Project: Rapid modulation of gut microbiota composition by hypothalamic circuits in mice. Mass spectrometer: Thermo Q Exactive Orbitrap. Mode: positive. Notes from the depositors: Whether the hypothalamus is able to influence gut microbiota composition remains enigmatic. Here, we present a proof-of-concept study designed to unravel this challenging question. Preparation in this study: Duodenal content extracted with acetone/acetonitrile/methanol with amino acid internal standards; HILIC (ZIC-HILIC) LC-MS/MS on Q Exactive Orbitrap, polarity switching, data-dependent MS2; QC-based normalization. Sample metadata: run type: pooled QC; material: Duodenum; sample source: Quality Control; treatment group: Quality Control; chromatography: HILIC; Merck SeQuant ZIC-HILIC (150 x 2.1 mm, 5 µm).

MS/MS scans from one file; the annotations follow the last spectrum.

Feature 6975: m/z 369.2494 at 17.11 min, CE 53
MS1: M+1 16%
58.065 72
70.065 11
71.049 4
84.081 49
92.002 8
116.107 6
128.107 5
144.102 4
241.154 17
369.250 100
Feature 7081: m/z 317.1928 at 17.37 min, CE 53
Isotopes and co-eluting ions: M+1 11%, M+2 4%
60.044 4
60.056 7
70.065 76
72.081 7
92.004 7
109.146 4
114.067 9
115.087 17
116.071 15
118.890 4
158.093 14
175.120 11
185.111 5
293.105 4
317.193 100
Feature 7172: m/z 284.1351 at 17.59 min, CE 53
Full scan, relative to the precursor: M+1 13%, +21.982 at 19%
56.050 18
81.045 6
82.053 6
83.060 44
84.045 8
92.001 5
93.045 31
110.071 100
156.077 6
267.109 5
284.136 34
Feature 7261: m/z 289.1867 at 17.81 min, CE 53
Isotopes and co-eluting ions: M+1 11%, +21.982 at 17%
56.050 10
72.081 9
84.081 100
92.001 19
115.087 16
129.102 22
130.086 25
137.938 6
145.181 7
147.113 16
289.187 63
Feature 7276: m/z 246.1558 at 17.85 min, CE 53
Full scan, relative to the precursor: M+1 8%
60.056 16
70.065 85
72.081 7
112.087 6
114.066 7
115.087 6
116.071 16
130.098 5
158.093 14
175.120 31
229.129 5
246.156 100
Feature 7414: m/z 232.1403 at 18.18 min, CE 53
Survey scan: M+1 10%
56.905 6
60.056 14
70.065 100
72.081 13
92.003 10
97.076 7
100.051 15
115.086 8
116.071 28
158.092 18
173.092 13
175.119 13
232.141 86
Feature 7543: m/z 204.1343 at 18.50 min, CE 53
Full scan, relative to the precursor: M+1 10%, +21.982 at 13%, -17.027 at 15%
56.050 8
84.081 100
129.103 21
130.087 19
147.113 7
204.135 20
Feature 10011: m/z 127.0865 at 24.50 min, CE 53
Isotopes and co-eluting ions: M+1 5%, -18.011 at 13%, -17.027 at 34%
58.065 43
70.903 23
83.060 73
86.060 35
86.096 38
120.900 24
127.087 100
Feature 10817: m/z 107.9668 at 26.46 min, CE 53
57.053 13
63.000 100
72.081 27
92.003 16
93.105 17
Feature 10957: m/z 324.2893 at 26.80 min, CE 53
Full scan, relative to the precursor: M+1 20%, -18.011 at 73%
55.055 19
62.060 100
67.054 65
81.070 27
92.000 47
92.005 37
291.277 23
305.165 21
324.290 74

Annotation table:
6975 (369.2494): Ion formula probably C18H33N4O4+. Confidence 0.77.
Peaks: 369.250: C18H33N4O4+ precursor; 241.154: C12H21N2O3+; 144.102: C7H14NO2+; 128.107: C7H14NO+; 116.107: C6H14NO+; 84.081: C5H10N+; 71.049: C4H7O+; 70.065: C4H8N+; 58.065: C3H8N+
7081 (317.1928): Likely formula C12H24N6O4 ([M+H]+, ion C12H25N6O4+).
Ranked candidates for C12H24N6O4 [M+H]+: alanylalanylarginine, CC(N)C(=O)NC(C)C(=O)NC(CCCN=C(N)N)C(=O)O (0.39); other (0.61)
Peaks: 317.193: C12H25N6O4+ precursor; 175.120: C6H15N4O2+; 158.093: C6H12N3O2+; 116.071: C5H10NO2+; 115.087: C5H11N2O+; 114.067: C4H8N3O+; 72.081: C4H10N+; 70.065: C4H8N+; 60.044: C2H6NO+
7172 (284.1351): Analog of Carnosine (NCCC(=O)NC(Cc1c[nH]cn1)C(=O)O); mass difference +57.0215, +C2H3NO. That gives C11H17N5O4 ([M+H]+). The scaffold is a hypothesis.
Peaks: 284.136: C11H18N5O4+ precursor; 267.109: C11H15N4O4+ loss of NH3; 156.077: C6H10N3O2+; 110.071: C5H8N3+; 93.045: C5H5N2+; 83.060: C4H7N2+; 81.045: C4H5N2+; 56.050: C3H6N+
7261 (289.1867): Likely formula C12H24N4O4 ([M+H]+, ion C12H25N4O4+).
Ranked candidates for C12H24N4O4 [M+H]+: alanylalanyllysine, CC(N)C(=O)NC(C)C(=O)NC(CCCCN)C(=O)O (0.42); other (0.58)
Peaks: 289.187: C12H25N4O4+ precursor; 147.113: C6H15N2O2+; 130.086: C6H12NO2+; 129.102: C6H13N2O+; 115.087: C5H11N2O+; 92.001: C4N2O+•; 84.081: C5H10N+; 72.081: C4H10N+; 56.050: C3H6N+
7276 (246.1558): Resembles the [M+H]+ spectrum of Valylarginine (CC(C)C(N)C(=O)NC(CCCN=C(N)N)C(=O)O, m/z 274.1874); the precursor differs by -C2H4. Likely C9H19N5O3, observed as [M+H]+. The scaffold is a hypothesis.
Peaks: 246.156: C9H20N5O3+ precursor; 229.129: C9H17N4O3+ loss of NH3; 175.120: C6H15N4O2+ loss of C3H5NO; 158.093: C6H12N3O2+ loss of C3H8N2O; 130.098: C5H12N3O+; 116.071: C5H10NO2+; 115.087: C5H11N2O+; 114.066: C4H8N3O+; 112.087: C5H10N3+; 72.081: C4H10N+; 70.065: C4H8N+
7414 (232.1403): Likely formula C8H17N5O3 ([M+H]+, ion C8H18N5O3+). Confidence 0.94.
Peaks: 232.141: C8H18N5O3+ precursor; 175.119: C6H15N4O2+ loss of C2H3NO; 173.092: C7H13N2O3+ loss of CH5N3; 158.092: C6H12N3O2+ loss of C2H6N2O; 116.071: C5H10NO2+; 115.086: C5H11N2O+; 100.051: C3H6N3O+; 97.076: C5H9N2+; 72.081: C4H10N+; 70.065: C4H8N+
7543 (204.1343): The ion is C8H18N3O3+. Likely class: Carboxylic acids and derivatives. Confidence 1.00.
Peaks: 204.135: C8H18N3O3+ precursor; 147.113: C6H15N2O2+ loss of C2H3NO; 130.087: C6H12NO2+ loss of C2H6N2O; 129.103: C6H13N2O+ loss of C2H5NO2; 84.081: C5H10N+; 56.050: C3H6N+
10011 (127.0865): The ion is C6H11N2O+. Confidence 0.97.
Peaks: 127.087: C6H11N2O+ precursor; 86.060: C4H8NO+ loss of C2H3N; 83.060: C4H7N2+ loss of C2H4O; 58.065: C3H8N+ loss of C3H3NO
10817 (107.9668): Unassigned.
10957 (324.2893): Level 3: NAE 18:2 | C20H37NO2 | [M+H]+.
Peaks: 324.290: C20H38NO2+ precursor; 81.070: C6H9+; 67.054: C5H7+; 62.060: C2H8NO+; 55.055: C4H7+
